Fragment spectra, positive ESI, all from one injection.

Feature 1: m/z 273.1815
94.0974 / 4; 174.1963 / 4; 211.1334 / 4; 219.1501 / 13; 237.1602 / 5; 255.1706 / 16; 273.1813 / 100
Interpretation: Composition C13H25N2O4+; not identified further. It comes off at 2.4 min.
Peaks:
  m/z 211.1334 C12H19O3+
  m/z 219.1501 C13H19N2O+
  m/z 237.1602 C13H21N2O2+
  m/z 255.1706 C13H23N2O3+
  m/z 273.1813 precursor

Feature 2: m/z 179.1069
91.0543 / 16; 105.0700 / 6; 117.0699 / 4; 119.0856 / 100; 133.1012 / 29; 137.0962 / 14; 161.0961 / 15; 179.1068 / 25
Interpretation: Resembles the [M+H-H2O]+ spectrum of 3-hydroxy-4,6-nonadienoic acid (CCC=CC=CC(O)CC(=O)O, m/z 153.0910); the precursor differs by +C2H2. That gives C11H15O2+. Most simply C2H2 more (two carbons and a double bond), position undetermined. The formula is firmer than the structure. It comes off at 2.8 min.
Peaks:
  m/z 91.0543 C7H7+
  m/z 105.0700 C8H9+
  m/z 117.0699 C9H9+
  m/z 119.0856 C9H11+
  m/z 133.1012 C10H13+
  m/z 137.0962 C9H13O+
  m/z 161.0961 C11H13O+
  m/z 179.1068 precursor

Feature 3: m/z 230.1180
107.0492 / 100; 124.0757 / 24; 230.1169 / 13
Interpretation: Composition C14H16NO2+; not identified further. It comes off at 2.8 min.
Peaks:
  m/z 107.0492 C7H7O+
  m/z 124.0757 C7H10NO+
  m/z 230.1169 precursor

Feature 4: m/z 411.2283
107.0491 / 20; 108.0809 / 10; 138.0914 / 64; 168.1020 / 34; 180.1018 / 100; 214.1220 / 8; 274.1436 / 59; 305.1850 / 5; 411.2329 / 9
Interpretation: Ion C24H31N2O4+, likely [M+H]+ of C24H30N2O4; structure open. It comes off at 3.1 min.
Peaks:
  m/z 107.0491 C7H7O+
  m/z 108.0809 C7H10N+
  m/z 138.0914 C8H12NO+
  m/z 168.1020 C9H14NO2+
  m/z 180.1018 C10H14NO2+
  m/z 214.1220 C14H16NO+
  m/z 274.1436 C16H20NO3+
  m/z 411.2329 precursor

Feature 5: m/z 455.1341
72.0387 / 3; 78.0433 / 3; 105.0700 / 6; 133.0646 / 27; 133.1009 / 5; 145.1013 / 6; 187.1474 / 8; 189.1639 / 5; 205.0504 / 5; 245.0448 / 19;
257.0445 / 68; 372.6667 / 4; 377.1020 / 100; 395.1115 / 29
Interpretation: Tentative composition C24H23O9+. It comes off at 3.8 min.
Peaks:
  m/z 105.0700 C8H9+
  m/z 133.0646 C9H9O+
  m/z 133.1009 C10H13+
  m/z 145.1013 C11H13+
  m/z 205.0504 C11H9O4+
  m/z 245.0448 C13H9O5+
  m/z 257.0445 C14H9O5+
  m/z 377.1020 C22H17O6+
  m/z 395.1115 C22H19O7+

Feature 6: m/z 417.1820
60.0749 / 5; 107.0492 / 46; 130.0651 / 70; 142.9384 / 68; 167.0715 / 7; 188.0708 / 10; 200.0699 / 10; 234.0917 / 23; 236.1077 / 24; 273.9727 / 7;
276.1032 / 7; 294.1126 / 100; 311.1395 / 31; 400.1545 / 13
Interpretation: Ion C25H25N2O4+, likely [M+H]+ of C25H24N2O4; structure open. It comes off at 4.0 min.
Peaks:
  m/z 107.0492 C7H7O+
  m/z 130.0651 C9H8N+
  m/z 188.0708 C11H10NO2+
  m/z 200.0699 C12H10NO2+
  m/z 234.0917 C16H12NO+
  m/z 236.1077 C16H14NO+
  m/z 294.1126 C18H16NO3+
  m/z 311.1395 C18H19N2O3+
  m/z 400.1545 C25H22NO4+

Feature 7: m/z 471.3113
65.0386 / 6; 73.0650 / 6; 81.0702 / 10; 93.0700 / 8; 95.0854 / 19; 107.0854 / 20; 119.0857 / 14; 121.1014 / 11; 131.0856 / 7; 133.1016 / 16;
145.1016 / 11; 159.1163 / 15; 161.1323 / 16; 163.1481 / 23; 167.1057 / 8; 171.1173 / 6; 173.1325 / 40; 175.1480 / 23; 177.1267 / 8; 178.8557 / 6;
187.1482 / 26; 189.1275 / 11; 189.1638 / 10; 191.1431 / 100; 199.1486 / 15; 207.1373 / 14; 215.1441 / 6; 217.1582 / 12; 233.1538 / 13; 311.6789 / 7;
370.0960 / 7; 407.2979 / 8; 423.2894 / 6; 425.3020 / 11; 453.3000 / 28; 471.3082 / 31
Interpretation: Composition C29H43O5+; not identified further. It comes off at 4.1 min.
Peaks:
  m/z 65.0386 C5H5+
  m/z 73.0650 C4H9O+
  m/z 81.0702 C6H9+
  m/z 93.0700 C7H9+
  m/z 95.0854 C7H11+
  m/z 107.0854 C8H11+
  m/z 119.0857 C9H11+
  m/z 131.0856 C10H11+
  m/z 133.1016 C10H13+
  m/z 145.1016 C11H13+
  m/z 159.1163 C12H15+
  m/z 161.1323 C12H17+
  m/z 163.1481 C12H19+
  m/z 171.1173 C13H15+
  m/z 173.1325 C13H17+
  m/z 175.1480 C13H19+
  m/z 177.1267 C12H17O+
  m/z 187.1482 C14H19+
  m/z 189.1275 C13H17O+
  m/z 189.1638 C14H21+
  m/z 191.1431 C13H19O+
  m/z 199.1486 C15H19+
  m/z 207.1373 C13H19O2+
  m/z 215.1441 C15H19O+
  m/z 217.1582 C15H21O+
  m/z 233.1538 C15H21O2+
  m/z 423.2894 C28H39O3+
  m/z 453.3000 C29H41O4+
  m/z 471.3082 precursor

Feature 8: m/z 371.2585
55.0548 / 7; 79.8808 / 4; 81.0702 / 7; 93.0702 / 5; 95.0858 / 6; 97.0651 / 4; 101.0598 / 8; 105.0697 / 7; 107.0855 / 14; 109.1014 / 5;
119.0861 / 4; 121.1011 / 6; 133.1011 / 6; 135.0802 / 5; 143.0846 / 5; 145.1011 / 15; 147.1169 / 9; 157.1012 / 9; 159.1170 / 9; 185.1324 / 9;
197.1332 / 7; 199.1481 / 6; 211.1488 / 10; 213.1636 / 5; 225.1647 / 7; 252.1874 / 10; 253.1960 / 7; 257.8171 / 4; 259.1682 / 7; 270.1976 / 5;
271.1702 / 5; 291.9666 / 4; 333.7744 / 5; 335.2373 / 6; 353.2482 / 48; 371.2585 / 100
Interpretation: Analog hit: Muricholic acid | CC(CCC(=O)O)C1CCC2C3C(O)C(O)C4CC(O)CCC4(C)C3CCC12C | [M+H-2H2O]+ | delta -2.0157 | -H2. Ion formula C24H35O3+. Treat the relationship as a lead only. It comes off at 4.2 min.
Peaks:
  m/z 55.0548 C4H7+
  m/z 81.0702 C6H9+
  m/z 93.0702 C7H9+
  m/z 95.0858 C7H11+
  m/z 101.0598 C5H9O2+
  m/z 105.0697 C8H9+
  m/z 107.0855 C8H11+
  m/z 109.1014 C8H13+
  m/z 119.0861 C9H11+
  m/z 133.1011 C10H13+
  m/z 143.0846 C11H11+
  m/z 145.1011 C11H13+
  m/z 147.1169 C11H15+
  m/z 157.1012 C12H13+
  m/z 159.1170 C12H15+
  m/z 185.1324 C14H17+
  m/z 197.1332 C15H17+
  m/z 199.1481 C15H19+
  m/z 211.1488 C16H19+
  m/z 213.1636 C16H21+
  m/z 225.1647 C17H21+
  m/z 252.1874 C19H24+•
  m/z 253.1960 C19H25+
  m/z 335.2373 C24H31O+
  m/z 353.2482 C24H33O2+
  m/z 371.2585 precursor

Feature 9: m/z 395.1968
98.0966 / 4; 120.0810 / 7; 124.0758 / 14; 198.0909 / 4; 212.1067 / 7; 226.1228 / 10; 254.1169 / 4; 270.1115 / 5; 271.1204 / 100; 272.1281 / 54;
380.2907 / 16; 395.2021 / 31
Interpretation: Tentative composition C23H27N2O4+. It comes off at 4.3 min.
Peaks:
  m/z 98.0966 C6H12N+
  m/z 120.0810 C8H10N+
  m/z 124.0758 C7H10NO+
  m/z 212.1067 C14H14NO+
  m/z 226.1228 C15H16NO+
  m/z 271.1204 C16H17NO3+•
  m/z 272.1281 C16H18NO3+

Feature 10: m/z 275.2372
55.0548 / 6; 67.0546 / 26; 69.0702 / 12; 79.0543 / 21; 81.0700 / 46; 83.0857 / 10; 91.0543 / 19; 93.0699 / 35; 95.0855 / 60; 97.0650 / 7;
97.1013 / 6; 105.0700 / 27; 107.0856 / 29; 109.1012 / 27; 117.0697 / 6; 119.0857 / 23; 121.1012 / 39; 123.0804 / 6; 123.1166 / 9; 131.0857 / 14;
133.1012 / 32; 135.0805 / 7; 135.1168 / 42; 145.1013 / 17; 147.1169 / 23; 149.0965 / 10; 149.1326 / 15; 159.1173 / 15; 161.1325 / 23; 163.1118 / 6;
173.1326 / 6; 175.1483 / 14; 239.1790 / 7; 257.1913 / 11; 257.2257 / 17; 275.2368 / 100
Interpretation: Composition C19H31O+; not identified further. It comes off at 4.3 min.
Peaks:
  m/z 55.0548 C4H7+
  m/z 67.0546 C5H7+
  m/z 69.0702 C5H9+
  m/z 79.0543 C6H7+
  m/z 81.0700 C6H9+
  m/z 83.0857 C6H11+
  m/z 91.0543 C7H7+
  m/z 93.0699 C7H9+
  m/z 95.0855 C7H11+
  m/z 97.0650 C6H9O+
  m/z 97.1013 C7H13+
  m/z 105.0700 C8H9+
  m/z 107.0856 C8H11+
  m/z 109.1012 C8H13+
  m/z 117.0697 C9H9+
  m/z 119.0857 C9H11+
  m/z 123.0804 C8H11O+
  m/z 123.1166 C9H15+
  m/z 131.0857 C10H11+
  m/z 133.1012 C10H13+
  m/z 135.0805 C9H11O+
  m/z 135.1168 C10H15+
  m/z 145.1013 C11H13+
  m/z 147.1169 C11H15+
  m/z 149.0965 C10H13O+
  m/z 149.1326 C11H17+
  m/z 159.1173 C12H15+
  m/z 161.1325 C12H17+
  m/z 163.1118 C11H15O+
  m/z 173.1326 C13H17+
  m/z 175.1483 C13H19+
  m/z 257.2257 C19H29+
  m/z 275.2368 precursor

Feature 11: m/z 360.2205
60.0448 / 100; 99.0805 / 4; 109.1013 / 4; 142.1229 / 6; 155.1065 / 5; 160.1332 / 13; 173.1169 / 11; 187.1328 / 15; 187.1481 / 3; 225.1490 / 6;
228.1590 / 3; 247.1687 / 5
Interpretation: Tentative composition C18H34NO4S+. It comes off at 4.4 min.
Peaks:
  m/z 60.0448 C2H6NO+
  m/z 99.0805 C6H11O+
  m/z 142.1229 C8H16NO+
  m/z 155.1065 C9H15O2+
  m/z 160.1332 C8H18NO2+
  m/z 173.1169 C9H17O3+
  m/z 187.1328 C10H19O3+
  m/z 225.1490 C13H21O3+
  m/z 247.1687 C16H23O2+

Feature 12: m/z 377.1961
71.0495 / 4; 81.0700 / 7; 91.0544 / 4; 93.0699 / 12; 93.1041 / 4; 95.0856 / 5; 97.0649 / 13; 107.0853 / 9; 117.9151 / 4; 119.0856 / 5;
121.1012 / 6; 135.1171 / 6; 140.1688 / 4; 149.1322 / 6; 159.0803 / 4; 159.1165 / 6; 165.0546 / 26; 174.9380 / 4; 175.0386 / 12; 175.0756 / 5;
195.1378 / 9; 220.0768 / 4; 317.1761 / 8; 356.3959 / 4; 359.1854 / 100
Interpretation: Ion C21H29O6+, likely [M+H]+ of C21H28O6; structure open. It comes off at 4.6 min.
Peaks:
  m/z 81.0700 C6H9+
  m/z 91.0544 C7H7+
  m/z 93.0699 C7H9+
  m/z 95.0856 C7H11+
  m/z 97.0649 C6H9O+
  m/z 107.0853 C8H11+
  m/z 119.0856 C9H11+
  m/z 135.1171 C10H15+
  m/z 149.1322 C11H17+
  m/z 159.0803 C11H11O+
  m/z 159.1165 C12H15+
  m/z 165.0546 C9H9O3+
  m/z 175.0386 C10H7O3+
  m/z 175.0756 C11H11O2+
  m/z 195.1378 C12H19O2+
  m/z 359.1854 C21H27O5+

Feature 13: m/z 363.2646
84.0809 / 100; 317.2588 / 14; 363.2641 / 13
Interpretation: Composition C21H35N2O3+; not identified further. It comes off at 4.8 min.
Peaks:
  m/z 84.0809 C5H10N+
  m/z 317.2588 C20H33N2O+
  m/z 363.2641 precursor

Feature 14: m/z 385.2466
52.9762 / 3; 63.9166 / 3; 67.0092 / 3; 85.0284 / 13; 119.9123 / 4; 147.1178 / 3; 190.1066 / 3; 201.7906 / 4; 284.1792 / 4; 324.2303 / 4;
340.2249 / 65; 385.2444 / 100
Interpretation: Composition C21H34N2NaO3+; not identified further. This ion alone may not settle the call. It comes off at 4.8 min.
Peaks:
  m/z 85.0284 C4H5O2+
  m/z 147.1178 C11H15+
  m/z 324.2303 C20H31NNaO+
  m/z 340.2249 C20H31NNaO2+
  m/z 385.2444 precursor

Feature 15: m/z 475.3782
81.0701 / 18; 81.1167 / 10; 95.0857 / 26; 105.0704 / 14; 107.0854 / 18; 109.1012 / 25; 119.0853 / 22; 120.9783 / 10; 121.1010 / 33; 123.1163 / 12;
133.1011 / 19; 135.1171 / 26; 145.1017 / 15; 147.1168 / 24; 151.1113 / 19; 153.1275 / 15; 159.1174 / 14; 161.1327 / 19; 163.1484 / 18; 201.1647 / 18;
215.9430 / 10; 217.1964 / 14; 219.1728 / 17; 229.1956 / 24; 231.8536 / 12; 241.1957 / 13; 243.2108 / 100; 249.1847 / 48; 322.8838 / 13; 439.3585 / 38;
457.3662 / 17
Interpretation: Composition C30H51O4+; not identified further. It comes off at 4.9 min.
Peaks:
  m/z 81.0701 C6H9+
  m/z 95.0857 C7H11+
  m/z 105.0704 C8H9+
  m/z 107.0854 C8H11+
  m/z 109.1012 C8H13+
  m/z 119.0853 C9H11+
  m/z 123.1163 C9H15+
  m/z 133.1011 C10H13+
  m/z 135.1171 C10H15+
  m/z 145.1017 C11H13+
  m/z 147.1168 C11H15+
  m/z 151.1113 C10H15O+
  m/z 153.1275 C10H17O+
  m/z 159.1174 C12H15+
  m/z 161.1327 C12H17+
  m/z 163.1484 C12H19+
  m/z 201.1647 C15H21+
  m/z 229.1956 C17H25+
  m/z 241.1957 C18H25+
  m/z 243.2108 C18H27+
  m/z 249.1847 C16H25O2+
  m/z 439.3585 C30H47O2+

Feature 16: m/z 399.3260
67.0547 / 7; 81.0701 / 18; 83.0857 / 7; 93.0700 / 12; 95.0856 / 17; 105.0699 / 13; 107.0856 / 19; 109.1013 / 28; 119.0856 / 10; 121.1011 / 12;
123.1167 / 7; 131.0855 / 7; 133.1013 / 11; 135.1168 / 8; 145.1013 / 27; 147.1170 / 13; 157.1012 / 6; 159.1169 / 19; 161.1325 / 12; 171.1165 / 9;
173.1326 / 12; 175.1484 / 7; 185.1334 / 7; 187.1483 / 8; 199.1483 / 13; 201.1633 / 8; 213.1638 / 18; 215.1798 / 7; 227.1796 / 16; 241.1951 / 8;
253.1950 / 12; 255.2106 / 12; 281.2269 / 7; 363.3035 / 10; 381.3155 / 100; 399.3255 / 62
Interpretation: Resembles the [M+H]+ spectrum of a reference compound (CC(C)CCCC(C)C1CCC2C3CC4OC45CC(O)CCC5(C)C3CCC12C, m/z 403.3571); the precursor differs by -H4. Formula C27H42O2, [M+H]+. Likely change: four fewer hydrogens (two more double bonds or rings). The formula is firmer than the structure. It comes off at 5.1 min.
Peaks:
  m/z 67.0547 C5H7+
  m/z 81.0701 C6H9+
  m/z 83.0857 C6H11+
  m/z 93.0700 C7H9+
  m/z 95.0856 C7H11+
  m/z 105.0699 C8H9+
  m/z 107.0856 C8H11+
  m/z 109.1013 C8H13+
  m/z 119.0856 C9H11+
  m/z 123.1167 C9H15+
  m/z 131.0855 C10H11+
  m/z 133.1013 C10H13+
  m/z 135.1168 C10H15+
  m/z 145.1013 C11H13+
  m/z 147.1170 C11H15+
  m/z 157.1012 C12H13+
  m/z 159.1169 C12H15+
  m/z 161.1325 C12H17+
  m/z 171.1165 C13H15+
  m/z 173.1326 C13H17+
  m/z 175.1484 C13H19+
  m/z 185.1334 C14H17+
  m/z 187.1483 C14H19+
  m/z 199.1483 C15H19+
  m/z 201.1633 C15H21+
  m/z 213.1638 C16H21+
  m/z 215.1798 C16H23+
  m/z 227.1796 C17H23+
  m/z 241.1951 C18H25+
  m/z 255.2106 C19H27+
  m/z 381.3155 C27H41O+
  m/z 399.3255 precursor

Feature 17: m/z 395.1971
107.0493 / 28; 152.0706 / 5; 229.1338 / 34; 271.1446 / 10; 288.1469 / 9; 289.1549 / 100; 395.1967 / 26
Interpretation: Ion C23H27N2O4+, likely [M+H]+ of C23H26N2O4; structure open. It comes off at 5.1 min.
Peaks:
  m/z 107.0493 C7H7O+
  m/z 152.0706 C8H10NO2+
  m/z 229.1338 C14H17N2O+
  m/z 271.1446 C16H19N2O2+
  m/z 289.1549 C16H21N2O3+
  m/z 395.1967 precursor

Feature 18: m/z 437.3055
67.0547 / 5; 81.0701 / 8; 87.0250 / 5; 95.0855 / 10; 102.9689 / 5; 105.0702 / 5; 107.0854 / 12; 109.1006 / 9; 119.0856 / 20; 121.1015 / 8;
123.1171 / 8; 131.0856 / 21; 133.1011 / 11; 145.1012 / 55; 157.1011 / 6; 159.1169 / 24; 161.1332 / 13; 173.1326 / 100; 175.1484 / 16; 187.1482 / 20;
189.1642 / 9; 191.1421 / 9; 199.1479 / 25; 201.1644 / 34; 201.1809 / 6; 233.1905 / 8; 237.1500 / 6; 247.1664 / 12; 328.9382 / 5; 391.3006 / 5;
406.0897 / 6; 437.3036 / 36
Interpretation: Composition C29H41O3+; not identified further. It comes off at 5.1 min.
Peaks:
  m/z 67.0547 C5H7+
  m/z 81.0701 C6H9+
  m/z 95.0855 C7H11+
  m/z 105.0702 C8H9+
  m/z 107.0854 C8H11+
  m/z 109.1006 C8H13+
  m/z 119.0856 C9H11+
  m/z 123.1171 C9H15+
  m/z 131.0856 C10H11+
  m/z 133.1011 C10H13+
  m/z 145.1012 C11H13+
  m/z 157.1011 C12H13+
  m/z 159.1169 C12H15+
  m/z 161.1332 C12H17+
  m/z 173.1326 C13H17+
  m/z 175.1484 C13H19+
  m/z 187.1482 C14H19+
  m/z 189.1642 C14H21+
  m/z 199.1479 C15H19+
  m/z 201.1644 C15H21+
  m/z 233.1905 C16H25O+
  m/z 391.3006 C28H39O+
  m/z 437.3036 precursor

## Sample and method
Source given for the study: environmental samples
Instrument: Q Exactive
Preparation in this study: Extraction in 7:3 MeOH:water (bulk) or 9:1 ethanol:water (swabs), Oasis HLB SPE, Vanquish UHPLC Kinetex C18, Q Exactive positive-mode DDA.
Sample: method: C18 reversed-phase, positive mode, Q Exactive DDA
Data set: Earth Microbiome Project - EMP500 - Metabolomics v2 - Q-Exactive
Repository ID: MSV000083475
